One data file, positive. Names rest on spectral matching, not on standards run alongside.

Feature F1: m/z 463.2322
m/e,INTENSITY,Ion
95.0103,3.3,
113.0247,2.7,
141.0172,39.0,C6H5O4+
142.0215,3.8,
149.0600,12.0,C9H9O2+
159.0284,2.1,
163.0743,8.2,C10H11O2+
165.0904,11.6,C10H13O2+
175.0762,5.4,
179.1073,5.7,C11H15O2+
184.0719,2.8,
185.0942,3.1,
189.0887,5.8,
191.1063,100.0,C12H15O2+
192.1088,12.1,
193.1136,2.7,
203.1068,7.7,C13H15O2+
205.1215,67.1,C13H17O2+
206.1236,9.7,
217.1216,49.6,C14H17O2+
218.1254,6.6,
219.1407,2.9,
227.1391,2.8,
231.1385,9.5,C15H19O2+
243.1367,4.0,
245.1524,17.9,C16H21O2+
246.1521,3.4,
255.1356,2.6,
269.1909,3.1,
285.1868,6.0,
287.2005,22.3,C19H27O2+
288.2040,5.0,
The ion is C25H35O8+. RT 325 s.

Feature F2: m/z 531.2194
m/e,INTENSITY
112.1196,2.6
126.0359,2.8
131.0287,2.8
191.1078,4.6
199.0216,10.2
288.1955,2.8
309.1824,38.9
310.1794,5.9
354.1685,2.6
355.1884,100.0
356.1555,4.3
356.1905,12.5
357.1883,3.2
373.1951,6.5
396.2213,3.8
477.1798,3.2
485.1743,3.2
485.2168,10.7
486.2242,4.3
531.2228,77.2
No annotation. RT 325 s.

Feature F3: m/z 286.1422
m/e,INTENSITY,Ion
112.0728,4.1,
115.0540,27.5,C9H7+
116.0577,2.5,
117.0675,2.0,
127.0470,2.1,
135.0429,23.7,C8H7O2+
143.0487,24.2,C10H7O+
151.0994,5.6,
159.0438,4.0,C10H7O2+
167.0164,2.1,
171.0445,25.8,C11H7O2+
173.0592,9.3,C11H9O2+ (piece *C=CC=Cc1ccc2c(c1)OCO2)
201.0539,100.0,C12H9O3+ (piece *C(=O)C=CC=Cc1ccc2c(c1)OCO2)
202.0603,14.2,
203.0604,2.1,
270.2788,2.4,
286.1421,9.6,precursor
[M+H]+, C17H19NO3, O=C(C=CC=Cc1ccc2c(c1)OCO2)N1CCCCC1, Piperine [level 2]. Belongs to Alkaloids and derivatives. RT 331 s.

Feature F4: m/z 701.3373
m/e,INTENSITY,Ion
127.0345,2.3,C7H5F2+
141.0148,1.1,
179.0651,1.5,C11H9F2+
181.0830,1.3,
184.0704,1.9,
203.0941,1.3,
209.0769,2.2,
271.1524,1.2,
278.1089,5.5,
326.1361,1.2,
337.1528,1.5,
338.1597,1.5,
344.1439,4.6,
345.1527,1.2,
370.1598,3.3,
405.2148,2.6,
406.2225,2.3,
413.1769,1.1,
418.2259,1.2,
423.2210,1.6,
546.2302,5.9,
547.2355,1.9,
596.2833,1.6,
599.2331,1.1,C31H29F2N8O3+
614.2241,1.2,
614.2938,17.5,C35H38F2N5O3+ (loss of C2H5N3O)
615.2877,6.3,
616.2685,2.1,
616.2965,2.2,
632.3031,4.8,C35H40F2N5O4+ (loss of C2H3N3)
633.3212,1.5,
665.3143,2.6,C37H39F2N8O2+ (loss of 2 H2O)
683.3273,37.8,C37H41F2N8O3+ (loss of H2O)
684.3268,17.1,C37H42F2N8O3+•
685.3347,3.8,
701.3364,100.0,precursor
Posaconazole, C37H42F2N8O4, [M+H]+, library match (level 2). SMILES CCC(C(C)O)n1ncn(-c2ccc(N3CCN(c4ccc(OCC5COC(Cn6cncn6)(c6ccc(F)cc6F)C5)cc4)CC3)cc2)c1=O. Belongs to Diazinanes. RT 332 s.

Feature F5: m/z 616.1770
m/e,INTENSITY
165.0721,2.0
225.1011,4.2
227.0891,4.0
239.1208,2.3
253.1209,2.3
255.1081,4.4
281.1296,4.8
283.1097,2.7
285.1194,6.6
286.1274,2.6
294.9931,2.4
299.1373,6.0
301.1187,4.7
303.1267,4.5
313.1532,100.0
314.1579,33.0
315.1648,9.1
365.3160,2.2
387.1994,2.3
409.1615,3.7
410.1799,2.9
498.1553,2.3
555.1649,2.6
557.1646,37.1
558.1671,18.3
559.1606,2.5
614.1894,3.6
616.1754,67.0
No annotation. RT 339 s.

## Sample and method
Organism or sample type: Homo sapiens
Instrument: maXis
This injection: material: plasma
Project: S aureus infection biomarkers
